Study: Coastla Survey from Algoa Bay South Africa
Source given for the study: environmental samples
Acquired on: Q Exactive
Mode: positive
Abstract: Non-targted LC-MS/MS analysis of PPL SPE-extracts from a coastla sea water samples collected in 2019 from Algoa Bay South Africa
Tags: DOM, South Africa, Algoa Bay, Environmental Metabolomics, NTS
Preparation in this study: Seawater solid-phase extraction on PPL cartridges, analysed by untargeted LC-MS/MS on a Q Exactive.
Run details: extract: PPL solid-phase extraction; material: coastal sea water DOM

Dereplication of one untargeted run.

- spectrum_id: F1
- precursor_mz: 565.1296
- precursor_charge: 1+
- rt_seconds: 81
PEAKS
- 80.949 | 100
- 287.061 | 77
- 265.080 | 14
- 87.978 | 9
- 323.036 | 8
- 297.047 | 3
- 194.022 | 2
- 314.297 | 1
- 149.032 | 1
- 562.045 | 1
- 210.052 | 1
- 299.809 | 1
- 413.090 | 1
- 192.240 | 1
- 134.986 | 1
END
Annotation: No confident match or formula.

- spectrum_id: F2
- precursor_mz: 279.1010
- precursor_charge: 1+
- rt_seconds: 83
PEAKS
- 150.058 | 100 <C5H12NO2S+ (loss of C5H7NO3)>
- 133.032 | 77 <C5H9O2S+ (loss of C5H10N2O3)>
- 104.053 | 71 <C4H10NS+ (loss of C6H9NO5)>
- 84.045 | 40 <C4H6NO+ (loss of C6H13NO4S)>
- 279.097 | 23
- 130.050 | 18 <C5H8NO3+ (loss of C5H11NO2S)>
- 216.069 | 12 <C9H14NO3S+ (loss of CH5NO2)>
- 262.074 | 11 <C10H16NO5S+ (loss of NH3)>
- 168.066 | 9 <C8H10NO3+ (loss of C2H9NO2S)>
- 102.055 | 8 <C4H8NO2+ (loss of C6H11NO3S)>
- 149.024 | 5
- 122.060 | 5 <C7H8NO+ (loss of C3H11NO4S)>
- 80.948 | 5
- 219.058 | 4
- 211.054 | 4
- 261.090 | 3 <C10H17N2O4S+ (loss of H2O)>
- 233.154 | 3
- 170.063 | 3 <C8H12NOS+ (loss of C2H7NO4)>
- 87.027 | 3 <C4H7S+ (loss of C6H12N2O5)>
- 131.016 | 3 <C5H7O2S+ (loss of C5H12N2O3)>
- 261.150 | 2
- 157.061 | 2
- 173.133 | 2
- 219.138 | 2
- 95.086 | 2
- 159.118 | 2
- 119.086 | 2
- 187.111 | 2
- 81.070 | 2
- 138.055 | 2
- 105.070 | 2
- 109.102 | 2
- 215.085 | 2
- 233.117 | 2
- 145.101 | 1
- 86.097 | 1
END
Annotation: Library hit: gamma-Glutamylmethionine; C10H18N2O5S; [M+H]+; CSCCC(NC(=O)CCC(N)C(=O)O)C(=O)O. Regioisomers cannot be ruled out by MS2. Compound class: Organic acids and derivatives / Carboxylic acids and derivatives.

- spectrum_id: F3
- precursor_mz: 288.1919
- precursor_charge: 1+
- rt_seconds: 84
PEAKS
- 171.149 | 100 <C9H19N2O+ (loss of C4H7NO3)>
- 199.144 | 34 <C10H19N2O2+ (loss of C3H7NO2)>
- 189.124 | 13 <C8H17N2O3+ (loss of C5H9NO)>
- 86.097 | 13 <C5H12N+>
- 87.978 | 10
- 185.165 | 8 <C10H21N2O+ (loss of C3H5NO3)>
- 175.120 | 6
- 213.160 | 2
- 271.176 | 2
- 229.154 | 2
- 116.071 | 2
- 175.108 | 1
- 112.087 | 1
- 158.092 | 1
- 88.981 | 1
END
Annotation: Likely formula C13H25N3O4 ([M+H]+, ion C13H26N3O4+).

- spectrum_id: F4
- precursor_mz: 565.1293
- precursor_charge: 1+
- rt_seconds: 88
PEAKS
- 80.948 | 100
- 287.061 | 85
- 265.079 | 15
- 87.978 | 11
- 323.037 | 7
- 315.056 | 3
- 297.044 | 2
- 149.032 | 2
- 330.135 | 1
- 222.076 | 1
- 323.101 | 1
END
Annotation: Not annotated.

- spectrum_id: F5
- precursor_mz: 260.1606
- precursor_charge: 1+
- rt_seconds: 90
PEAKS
- 86.097 | 100 <C5H12N+ (loss of C6H10N2O4)>
- 242.150 | 51 <C11H20N3O3+ (loss of H2O)>
- 197.129 | 34 <C10H17N2O2+ (loss of CH5NO2)>
- 157.134 | 22 <C8H17N2O+ (loss of C3H5NO3)>
- 243.134 | 17 <C11H19N2O4+ (loss of NH3)>
- 83.061 | 17 <C4H7N2+ (loss of C7H15NO4)>
- 84.045 | 15 <C4H6NO+ (loss of C7H16N2O3)>
- 196.145 | 13 <C10H18N3O+ (loss of CH2O2 + H2O)>
- 132.102 | 12 <C6H14NO2+ (loss of C5H8N2O2)>
- 129.066 | 11 <C5H9N2O2+ (loss of C6H13NO2)>
- 143.118 | 10 <C7H15N2O+ (loss of C4H7NO3)>
- 171.113 | 9 <C8H15N2O2+ (loss of C3H7NO2)>
- 147.077 | 8 <C5H11N2O3+ (loss of C6H11NO)>
- 84.081 | 6 <C5H10N+ (loss of C6H12N2O4)>
- 185.128 | 5 <C9H17N2O2+ (loss of C2H5NO2)>
- 260.163 | 4 <C11H22N3O4+ (precursor)>
- 147.113 | 3
- 101.072 | 3
- 129.103 | 3
- 130.087 | 2
- 189.124 | 2
- 90.056 | 2
- 225.124 | 2
- 169.134 | 2
- 236.960 | 2
- 84.960 | 1
- 218.949 | 1
- 127.051 | 1
- 138.055 | 1
END
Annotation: Likely formula C11H21N3O4 ([M+H]+, ion C11H22N3O4+). Class: Carboxylic acids and derivatives.
Ranked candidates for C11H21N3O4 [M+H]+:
Gln-Ile, CCC(C)C(NC(=O)C(N)CCC(N)=O)C(=O)O: 10%
Gln-Leu, CC(C)CC(NC(=O)C(N)CCC(N)=O)C(=O)O: 6%
none of these: 84%

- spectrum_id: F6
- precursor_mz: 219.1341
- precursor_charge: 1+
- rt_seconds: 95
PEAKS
- 132.102 | 100 <C6H14NO2+ (loss of C3H5NO2)>
- 86.097 | 71 <C5H12N+ (loss of C4H7NO4)>
- 173.129 | 60 <C8H17N2O2+ (loss of CH2O2)>
- 219.134 | 22 <C9H19N2O4+ (precursor)>
- 201.123 | 10 <C9H17N2O3+ (loss of H2O)>
- 87.056 | 7 <C3H7N2O+ (loss of C6H12O3)>
- 128.107 | 5
- 155.118 | 1 <C8H15N2O+ (loss of CH2O2 + H2O)>
- 172.097 | 1
END
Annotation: Serylleucine, C9H18N2O4, [M+H]+, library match (level 2). SMILES CC(C)CC(NC(=O)C(N)CO)C(=O)O Stereochemistry is not determined. Class: Organic acids and derivatives > Carboxylic acids and derivatives.

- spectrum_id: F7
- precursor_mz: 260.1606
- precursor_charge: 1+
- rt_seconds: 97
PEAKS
- 86.097 | 100 <C5H12N+ (loss of C6H10N2O4)>
- 242.150 | 52 <C11H20N3O3+ (loss of H2O)>
- 197.129 | 37 <C10H17N2O2+ (loss of CH5NO2)>
- 143.118 | 28 <C7H15N2O+ (loss of C4H7NO3)>
- 83.061 | 20 <C4H7N2+ (loss of C7H15NO4)>
- 243.134 | 19 <C11H19N2O4+ (loss of NH3)>
- 84.045 | 17 <C4H6NO+ (loss of C7H16N2O3)>
- 132.102 | 15 <C6H14NO2+ (loss of C5H8N2O2)>
- 196.145 | 13 <C10H18N3O+ (loss of CH2O2 + H2O)>
- 171.113 | 12 <C8H15N2O2+ (loss of C3H7NO2)>
- 129.066 | 11 <C5H9N2O2+ (loss of C6H13NO2)>
- 147.076 | 7 <C5H11N2O3+ (loss of C6H11NO)>
- 157.134 | 5 <C8H17N2O+ (loss of C3H5NO3)>
- 84.081 | 5 <C5H10N+ (loss of C6H12N2O4)>
- 75.056 | 4
- 147.113 | 3
- 101.072 | 3
- 260.163 | 3 <C11H22N3O4+ (precursor)>
- 129.103 | 3
- 218.950 | 2
- 90.056 | 2
- 130.086 | 2
- 236.960 | 2
- 219.135 | 2
- 84.960 | 2
- 169.134 | 2
- 225.123 | 1
- 173.129 | 1
- 185.129 | 1
- 189.124 | 1
- 173.069 | 1
END
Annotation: Likely formula C11H21N3O4 ([M+H]+, ion C11H22N3O4+). Class: Carboxylic acids and derivatives.
Ranked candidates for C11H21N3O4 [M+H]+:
Gln-Ile, CCC(C)C(NC(=O)C(N)CCC(N)=O)C(=O)O: 10%
Gln-Leu, CC(C)CC(NC(=O)C(N)CCC(N)=O)C(=O)O: 6%
none of these: 84%

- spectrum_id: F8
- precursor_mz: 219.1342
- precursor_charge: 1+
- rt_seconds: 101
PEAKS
- 132.102 | 100 <C6H14NO2+ (loss of C3H5NO2)>
- 86.097 | 72 <C5H12N+ (loss of C4H7NO4)>
- 173.129 | 59 <C8H17N2O2+ (loss of CH2O2)>
- 219.134 | 20 <C9H19N2O4+ (precursor)>
- 201.123 | 10 <C9H17N2O3+ (loss of H2O)>
- 87.056 | 7 <C3H7N2O+ (loss of C6H12O3)>
- 128.107 | 4
- 172.097 | 1
- 82.946 | 1
- 155.118 | 1 <C8H15N2O+ (loss of CH2O2 + H2O)>
END
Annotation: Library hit: Serylleucine; C9H18N2O4; [M+H]+; CC(C)CC(NC(=O)C(N)CO)C(=O)O. Regioisomers cannot be ruled out by MS2. Class: Organic acids and derivatives / Carboxylic acids and derivatives.

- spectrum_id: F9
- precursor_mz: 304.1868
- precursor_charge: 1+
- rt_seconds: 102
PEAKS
- 86.097 | 100 <C5H12N+>
- 187.144 | 86 <C9H19N2O2+ (loss of C4H7NO3)>
- 157.134 | 69 <C8H17N2O+ (loss of C5H9NO4)>
- 215.139 | 29 <C10H19N2O3+ (loss of C3H7NO2)>
- 185.129 | 19 <C9H17N2O2+ (loss of C4H9NO3)>
- 191.103 | 16 <C7H15N2O4+ (loss of C6H11NO)>
- 142.123 | 12 <C8H16NO+ (loss of C5H10N2O4)>
- 101.072 | 12 <C4H9N2O+>
- 286.178 | 9
- 120.066 | 7 <C4H10NO3+ (loss of C9H16N2O2)>
- 173.093 | 6 <C7H13N2O3+ (loss of C6H13NO2)>
- 169.134 | 5 <C9H17N2O+ (loss of C4H9NO4)>
- 263.098 | 5
- 201.088 | 5 <C8H13N2O4+ (loss of C5H13NO)>
- 203.140 | 3
- 143.118 | 3
- 84.045 | 3
- 102.055 | 2
- 233.151 | 2
- 130.051 | 2
- 127.087 | 2
- 110.071 | 2
- 243.799 | 2
- 93.070 | 2
- 223.866 | 2
END
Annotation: Likely formula C13H25N3O5 ([M+H]+, ion C13H26N3O5+). Class: Polypeptides.
Ranked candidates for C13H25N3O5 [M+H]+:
Leu-Ala-Thr, CC(C)CC(N)C(=O)NC(C)C(=O)NC(C(=O)O)C(C)O: 11%
none of these: 89%

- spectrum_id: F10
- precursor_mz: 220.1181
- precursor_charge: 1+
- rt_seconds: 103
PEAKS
- 90.056 | 100 <C3H8NO2+ (loss of C6H10O3)>
- 220.118 | 41 <C9H18NO5+ (precursor)>
- 202.108 | 40 <C9H16NO4+ (loss of H2O)>
- 184.097 | 28 <C9H14NO3+ (loss of 2 H2O)>
- 116.035 | 20 <C4H6NO3+ (loss of C5H12O2)>
- 133.106 | 18
- 86.097 | 15 <C5H12N+ (loss of C4H6O5)>
- 124.076 | 15 <C7H10NO+ (loss of C2H8O4)>
- 174.133 | 15
- 132.102 | 12
- 87.100 | 11
- 142.086 | 8 <C7H12NO2+ (loss of C2H6O3)>
- 98.024 | 8 <C4H4NO2+ (loss of C5H14O3)>
- 85.065 | 8 <C5H9O+ (loss of C4H9NO4)>
- 103.076 | 8 <C5H11O2+ (loss of C4H7NO3)>
- 202.142 | 6
- 146.069 | 5
- 95.050 | 4 <C6H7O+ (loss of C3H11NO4)>
- 133.037 | 4
- 166.087 | 4 <C9H12NO2+ (loss of 3 H2O)>
- 160.097 | 3 <C7H14NO3+ (loss of C2H4O2)>
- 146.082 | 3
- 174.114 | 3 <C8H16NO3+ (loss of CH2O2)>
- 176.119 | 2
- 113.060 | 2 <C6H9O2+ (loss of C3H9NO3)>
- 156.077 | 2
- 100.040 | 2 <C4H6NO2+ (loss of C5H12O3)>
- 196.970 | 2
- 160.085 | 2
- 87.081 | 2 <C5H11O+ (loss of C4H7NO4)>
- 87.056 | 2
- 92.050 | 2
- 117.043 | 1
- 95.061 | 1
- 131.071 | 1 <C6H11O3+ (loss of C3H7NO2)>
- 214.980 | 1
END
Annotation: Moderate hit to pantothenic acid, CC(C)(CO)C(O)C(=O)NCCC(=O)O; C9H17NO5 as [M+H]+. The formula is firmer than the structure. Compound class: Organooxygen compounds.

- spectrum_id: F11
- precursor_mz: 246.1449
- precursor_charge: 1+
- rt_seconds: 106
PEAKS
- 166.086 | 100 <C9H12NO2+ (loss of CH8N2O2)>
- 212.092 | 90
- 141.102 | 70 <C7H13N2O+ (loss of C3H7NO3)>
- 187.108 | 53 <C8H15N2O3+ (loss of C2H5NO)>
- 87.056 | 47 <C3H7N2O+ (loss of C7H13NO3)>
- 86.097 | 36 <C5H12N+ (loss of C5H8N2O4)>
- 229.118 | 34 <C10H17N2O4+ (loss of NH3)>
- 110.024 | 27 <C5H4NO2+ (loss of C5H16N2O2)>
- 200.140 | 24 <C9H18N3O2+ (loss of CH2O2)>
- 132.102 | 19 <C6H14NO2+ (loss of C4H6N2O2)>
- 183.113 | 14 <C9H15N2O2+ (loss of CH5NO2)>
- 155.118 | 11 <C8H15N2O+ (loss of C2H5NO3)>
- 246.148 | 11
- 113.108 | 11 <C6H13N2+ (loss of C4H7NO4)>
- 124.040 | 9 <C6H6NO2+ (loss of C4H14N2O2)>
- 211.110 | 9
- 98.024 | 8 <C4H4NO2+ (loss of C6H16N2O2)>
- 85.040 | 7 <C3H5N2O+ (loss of C7H15NO3)>
- 169.097 | 7 <C8H13N2O2+ (loss of C2H7NO2)>
- 228.135 | 6 <C10H18N3O3+ (loss of H2O)>
- 84.081 | 6 <C5H10N+ (loss of C5H10N2O4)>
- 90.977 | 3
- 138.092 | 3
- 214.066 | 3
- 201.125 | 3
- 129.103 | 2
- 147.113 | 2
- 96.045 | 2
- 88.040 | 2
- 170.073 | 2
- 81.034 | 2
- 228.044 | 1
- 228.106 | 1
END
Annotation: Likely formula C10H19N3O4 ([M+H]+, ion C10H20N3O4+). Class: Carboxylic acids and derivatives.
Ranked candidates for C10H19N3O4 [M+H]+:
Asparaginyl-Isoleucine, CCC(C)C(NC(=O)C(N)CC(N)=O)C(=O)O: 18%
Asn-Leu, CC(C)CC(NC(=O)C(N)CC(N)=O)C(=O)O: 4%
none of these: 78%

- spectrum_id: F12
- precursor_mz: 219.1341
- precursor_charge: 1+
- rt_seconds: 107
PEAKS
- 132.102 | 100 <C6H14NO2+ (loss of C3H5NO2)>
- 86.097 | 74 <C5H12N+ (loss of C4H7NO4)>
- 173.129 | 63 <C8H17N2O2+ (loss of CH2O2)>
- 219.134 | 22 <C9H19N2O4+ (precursor)>
- 201.124 | 13 <C9H17N2O3+ (loss of H2O)>
- 87.056 | 7 <C3H7N2O+ (loss of C6H12O3)>
- 128.107 | 5
- 107.001 | 4
- 82.946 | 4
- 173.097 | 3
- 145.101 | 3
- 131.086 | 2
- 120.081 | 2
- 177.128 | 2
- 159.117 | 2
- 159.081 | 2
- 149.096 | 2
- 163.076 | 2
- 177.090 | 2
- 119.086 | 2
- 105.071 | 1
- 133.101 | 1
- 201.092 | 1
- 90.977 | 1
- 107.086 | 1
- 161.096 | 1
- 175.112 | 1
- 135.117 | 1
- 163.112 | 1
- 155.118 | 1 <C8H15N2O+ (loss of CH2O2 + H2O)>
- 80.949 | 1
END
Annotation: [M+H]+ of C9H18N2O4. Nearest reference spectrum Serylleucine, CC(C)CC(NC(=O)C(N)CO)C(=O)O; the fit is partial, so an isomer is as likely. Compound class: Organic acids and derivatives / Carboxylic acids and derivatives.

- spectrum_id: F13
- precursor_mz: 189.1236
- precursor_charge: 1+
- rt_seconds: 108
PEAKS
- 86.097 | 100 <C5H12N+ (loss of C3H5NO3)>
- 132.102 | 61 <C6H14NO2+ (loss of C2H3NO)>
- 143.118 | 39 <C7H15N2O+ (loss of CH2O2)>
- 189.125 | 3 <C8H17N2O3+ (precursor)>
- 171.113 | 1
- 75.056 | 1
END
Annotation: Likely formula C8H16N2O3 ([M+H]+, ion C8H17N2O3+). Class: Carboxylic acids and derivatives.
Ranked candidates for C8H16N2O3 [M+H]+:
Gly-Ile, CCC(C)C(NC(=O)CN)C(=O)O: 16%
Gly-Leu, CC(C)CC(NC(=O)CN)C(=O)O: 12%
none of these: 72%

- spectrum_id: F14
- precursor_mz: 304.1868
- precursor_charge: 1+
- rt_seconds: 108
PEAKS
- 86.097 | 100 <C5H12N+>
- 187.144 | 82 <C9H19N2O2+ (loss of C4H7NO3)>
- 215.139 | 39 <C10H19N2O3+ (loss of C3H7NO2)>
- 191.103 | 35 <C7H15N2O4+ (loss of C6H11NO)>
- 201.052 | 26
- 260.125 | 23 <C10H18N3O5+ (loss of C3H8)>
- 142.123 | 20 <C8H16NO+ (loss of C5H10N2O4)>
- 157.134 | 20 <C8H17N2O+ (loss of C5H9NO4)>
- 159.005 | 15 <C4H3N2O5+ (loss of C9H23N)>
- 125.017 | 9
- 173.093 | 8 <C7H13N2O3+ (loss of C6H13NO2)>
- 101.071 | 7 <C4H9N2O+>
- 185.129 | 6 <C9H17N2O2+ (loss of C4H9NO3)>
- 286.177 | 5 <C13H24N3O4+ (loss of H2O)>
- 126.025 | 5
- 217.070 | 4
- 185.098 | 4
- 143.118 | 3
- 120.066 | 3
- 201.088 | 3
- 84.045 | 3
- 169.134 | 3
- 152.107 | 3
- 125.108 | 2
- 184.091 | 2
- 203.140 | 2
- 197.129 | 2
- 127.087 | 2
- 155.082 | 1
- 116.071 | 1
- 176.067 | 1
- 145.098 | 1
- 95.050 | 1
- 118.125 | 1
END
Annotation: Likely formula C13H25N3O5 ([M+H]+, ion C13H26N3O5+). Class: Polypeptides.
Ranked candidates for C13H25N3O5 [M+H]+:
Leu-Ala-Thr, CC(C)CC(N)C(=O)NC(C)C(=O)NC(C(=O)O)C(C)O: 11%
none of these: 89%

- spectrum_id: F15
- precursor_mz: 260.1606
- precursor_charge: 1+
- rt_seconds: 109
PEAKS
- 242.150 | 100 <C11H20N3O3+ (loss of H2O)>
- 86.097 | 59 <C5H12N+ (loss of C6H10N2O4)>
- 197.129 | 47 <C10H17N2O2+ (loss of CH5NO2)>
- 132.102 | 40 <C6H14NO2+ (loss of C5H8N2O2)>
- 243.134 | 38 <C11H19N2O4+ (loss of NH3)>
- 83.061 | 35 <C4H7N2+ (loss of C7H15NO4)>
- 84.045 | 33 <C4H6NO+ (loss of C7H16N2O3)>
- 143.118 | 22 <C7H15N2O+ (loss of C4H7NO3)>
- 196.145 | 17 <C10H18N3O+ (loss of CH2O2 + H2O)>
- 129.066 | 7 <C5H9N2O2+ (loss of C6H13NO2)>
- 213.986 | 7
- 101.071 | 6 <C4H9N2O+ (loss of C7H13NO3)>
- 171.113 | 5 <C8H15N2O2+ (loss of C3H7NO2)>
- 141.066 | 5 <C6H9N2O2+ (loss of C5H13NO2)>
- 225.124 | 4
- 260.163 | 3 <C11H22N3O4+ (precursor)>
- 129.102 | 2
- 198.113 | 2
- 135.068 | 2
- 147.077 | 2
- 242.966 | 2
- 84.081 | 2
- 200.955 | 2
- 147.113 | 1
- 152.107 | 1
- 218.949 | 1
END
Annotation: Likely formula C11H21N3O4 ([M+H]+, ion C11H22N3O4+). Class: Carboxylic acids and derivatives.
Ranked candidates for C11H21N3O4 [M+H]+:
Gln-Ile, CCC(C)C(NC(=O)C(N)CCC(N)=O)C(=O)O: 10%
Gln-Leu, CC(C)CC(NC(=O)C(N)CCC(N)=O)C(=O)O: 6%
none of these: 84%

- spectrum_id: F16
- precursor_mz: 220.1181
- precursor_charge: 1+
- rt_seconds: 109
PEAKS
- 90.056 | 100 <C3H8NO2+ (loss of C6H10O3)>
- 220.117 | 42 <C9H18NO5+ (precursor)>
- 202.107 | 41 <C9H16NO4+ (loss of H2O)>
- 184.097 | 28 <C9H14NO3+ (loss of 2 H2O)>
- 116.035 | 16 <C4H6NO3+ (loss of C5H12O2)>
- 124.076 | 14 <C7H10NO+ (loss of C2H8O4)>
- 86.097 | 9 <C5H12N+ (loss of C4H6O5)>
- 98.024 | 8 <C4H4NO2+ (loss of C5H14O3)>
- 142.086 | 7 <C7H12NO2+ (loss of C2H6O3)>
- 85.065 | 7 <C5H9O+ (loss of C4H9NO4)>
- 103.076 | 5 <C5H11O2+ (loss of C4H7NO3)>
- 95.050 | 5 <C6H7O+ (loss of C3H11NO4)>
- 133.106 | 5
- 133.038 | 4
- 146.069 | 4
- 110.072 | 4
- 132.102 | 4
- 174.132 | 3
- 113.060 | 3 <C6H9O2+ (loss of C3H9NO3)>
- 174.113 | 3 <C8H16NO3+ (loss of CH2O2)>
- 87.101 | 3
- 166.088 | 3
- 160.098 | 3 <C7H14NO3+ (loss of C2H4O2)>
- 196.970 | 3
- 92.050 | 3
- 160.086 | 2
- 202.145 | 2
- 156.103 | 2 <C8H14NO2+ (loss of CH2O2 + H2O)>
- 214.979 | 2
- 156.077 | 2
- 100.040 | 2 <C4H6NO2+ (loss of C5H12O3)>
- 117.043 | 2
- 128.062 | 2
- 131.071 | 2 <C6H11O3+ (loss of C3H7NO2)>
- 142.066 | 2
- 83.050 | 2 <C5H7O+ (loss of C4H11NO4)>
END
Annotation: pantothenic acid, C9H17NO5, [M+H]+, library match (level 2). SMILES CC(C)(CO)C(O)C(=O)NCCC(=O)O. (Organic oxygen compounds > Organooxygen compounds)

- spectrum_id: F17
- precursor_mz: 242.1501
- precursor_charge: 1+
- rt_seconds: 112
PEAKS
- 83.061 | 100 <C4H7N2+ (loss of C7H13NO3)>
- 242.151 | 90 <C11H20N3O3+ (precursor)>
- 218.984 | 63
- 196.145 | 32 <C10H18N3O+ (loss of CH2O2)>
- 200.974 | 13
- 190.989 | 10
- 107.001 | 10
- 224.090 | 8
- 225.160 | 8
- 86.097 | 8 <C5H12N+ (loss of C6H8N2O3)>
- 201.043 | 7
- 129.066 | 6 <C5H9N2O2+ (loss of C6H11NO)>
- 218.950 | 5
- 177.957 | 4
- 224.126 | 3
- 80.948 | 3
END
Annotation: Composition C11H20N3O3+; not identified further. Another ion of the same compound would help confirm this.

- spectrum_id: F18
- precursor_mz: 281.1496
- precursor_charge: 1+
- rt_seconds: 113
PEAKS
- 136.076 | 100 <C8H10NO+ (loss of C6H11NO3)>
- 123.079 | 44
- 182.081 | 28 <C9H12NO3+ (loss of C5H9NO)>
- 122.072 | 17
- 216.951 | 16
- 165.055 | 15 <C9H9O3+ (loss of C5H12N2O)>
- 281.149 | 14 <C14H21N2O4+ (precursor)>
- 234.962 | 13
- 119.050 | 9 <C8H7O+ (loss of C6H14N2O3)>
- 165.077 | 7
- 84.960 | 6
- 235.144 | 5 <C13H19N2O2+ (loss of CH2O2)>
- 91.055 | 4 <C7H7+ (loss of C7H14N2O4)>
- 82.946 | 4
- 81.045 | 4
- 215.140 | 3
- 121.065 | 3
- 217.123 | 2
- 203.106 | 2
- 264.122 | 2
- 263.129 | 2
- 236.129 | 2
- 118.087 | 2
- 147.044 | 2
- 175.112 | 2
- 123.044 | 1
- 177.092 | 1
- 235.168 | 1
- 95.050 | 1
- 135.081 | 1
- 227.240 | 1
- 82.053 | 1
- 105.071 | 1
- 157.101 | 1
- 261.926 | 1
- 86.097 | 1
END
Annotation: Likely formula C14H20N2O4 ([M+H]+, ion C14H21N2O4+). Class: Carboxylic acids and derivatives.
Ranked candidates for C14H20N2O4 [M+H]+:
2-(5-aminopentanoylamino)-3-(4-hydroxyphenyl)propanoic acid, NCCCCC(=O)NC(Cc1ccc(O)cc1)C(=O)O: 7%
Val-Tyr, CC(C)C(N)C(=O)NC(Cc1ccc(O)cc1)C(=O)O: 6%
none of these: 87%
